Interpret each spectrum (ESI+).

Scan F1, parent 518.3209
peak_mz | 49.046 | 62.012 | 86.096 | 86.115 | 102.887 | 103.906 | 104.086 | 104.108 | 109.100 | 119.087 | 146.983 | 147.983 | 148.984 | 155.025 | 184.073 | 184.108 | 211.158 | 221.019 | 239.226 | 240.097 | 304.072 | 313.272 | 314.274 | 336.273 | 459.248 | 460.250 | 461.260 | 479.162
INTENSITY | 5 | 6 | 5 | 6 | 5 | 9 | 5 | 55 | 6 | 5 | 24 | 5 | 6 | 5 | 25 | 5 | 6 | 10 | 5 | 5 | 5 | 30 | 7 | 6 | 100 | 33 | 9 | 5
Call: [M+Na]+ of LPC 16:0, C24H50NO7P. Confidence 0.90. Retention time: 408 s.

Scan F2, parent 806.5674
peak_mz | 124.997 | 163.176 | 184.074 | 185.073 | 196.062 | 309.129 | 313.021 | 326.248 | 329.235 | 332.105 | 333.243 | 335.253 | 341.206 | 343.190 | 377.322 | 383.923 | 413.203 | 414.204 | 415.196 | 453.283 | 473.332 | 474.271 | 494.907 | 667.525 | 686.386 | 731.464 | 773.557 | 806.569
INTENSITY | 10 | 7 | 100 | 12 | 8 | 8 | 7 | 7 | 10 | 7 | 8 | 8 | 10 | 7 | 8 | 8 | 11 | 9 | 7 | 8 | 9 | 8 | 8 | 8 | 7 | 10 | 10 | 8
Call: Level 3: PC 38:6 | C46H80NO8P | [M+H]+. Retention time: 487 s.

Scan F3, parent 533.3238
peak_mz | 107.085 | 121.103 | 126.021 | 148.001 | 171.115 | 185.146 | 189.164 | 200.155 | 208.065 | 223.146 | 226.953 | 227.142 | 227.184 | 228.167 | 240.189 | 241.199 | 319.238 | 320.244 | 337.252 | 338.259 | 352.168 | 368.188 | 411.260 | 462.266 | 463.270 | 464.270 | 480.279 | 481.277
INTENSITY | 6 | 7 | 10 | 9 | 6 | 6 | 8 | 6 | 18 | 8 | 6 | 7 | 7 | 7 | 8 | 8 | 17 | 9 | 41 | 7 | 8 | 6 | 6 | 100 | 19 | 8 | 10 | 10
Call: Taurocholic acid, CC(CCC(=O)NCCS(=O)(=O)O)C1CCC2C3C(O)CC4CC(O)CCC4(C)C3CC(O)C12C or a close isomer (C26H45NO7S, [M+NH4]+). Confidence 0.93. Retention time: 286 s.
Ranked candidates for C26H45NO7S [M+NH4]+: Taurocholic acid, CC(CCC(=O)NCCS(=O)(=O)O)C1CCC2C3C(O)CC4CC(O)CCC4(C)C3CC(O)C12C (0.44); CC(CCC(=O)NCCS(=O)(=O)O)C1CCC2C3(O)CCC4CC(O)CCC4(C)C3CC(O)C12C (0.05); CC1CC(O)CC2CC(O)C3C(CC(O)C4(C)C(C(C)CCC(=O)NCCS(=O)(=O)O)CCC34)C12 (0.03); none of these (0.48)

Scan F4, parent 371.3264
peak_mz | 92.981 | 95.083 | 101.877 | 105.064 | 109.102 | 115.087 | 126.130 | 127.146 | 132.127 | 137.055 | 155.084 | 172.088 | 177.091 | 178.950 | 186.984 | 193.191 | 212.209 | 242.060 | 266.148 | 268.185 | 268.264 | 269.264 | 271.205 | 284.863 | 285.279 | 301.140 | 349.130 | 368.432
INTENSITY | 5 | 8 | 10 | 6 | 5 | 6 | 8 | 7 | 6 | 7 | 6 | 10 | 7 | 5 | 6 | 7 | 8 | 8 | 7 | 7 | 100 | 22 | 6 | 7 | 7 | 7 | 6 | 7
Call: The ion is C21H43N2O3+. Confidence 0.97. Retention time: 367 s.

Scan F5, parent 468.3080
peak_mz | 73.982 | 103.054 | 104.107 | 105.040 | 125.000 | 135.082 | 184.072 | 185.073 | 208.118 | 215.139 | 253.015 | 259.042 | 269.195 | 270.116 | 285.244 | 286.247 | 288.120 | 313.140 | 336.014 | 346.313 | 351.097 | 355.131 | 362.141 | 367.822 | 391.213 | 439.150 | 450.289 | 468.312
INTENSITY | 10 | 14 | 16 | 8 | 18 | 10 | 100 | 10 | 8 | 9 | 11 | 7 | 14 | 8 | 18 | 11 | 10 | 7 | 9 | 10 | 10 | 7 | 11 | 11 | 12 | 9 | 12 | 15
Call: Main product ions: 184.072 C5H15NO4P+, 125.000 C2H6O4P+, 104.107 C5H14NO+, 103.054 C8H7+. Level 3: LPC 14:0 | C22H46NO7P | [M+H]+. Retention time: 373 s.

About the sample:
Organism: Mus musculus
Acquired on: maXis
Sample metadata: health: healthy; sex: female; extract: ethanol-water (9:1); method: extraction ethanol-water (9:1); C18 positive ESI; genotype: specific pathogen free
Title: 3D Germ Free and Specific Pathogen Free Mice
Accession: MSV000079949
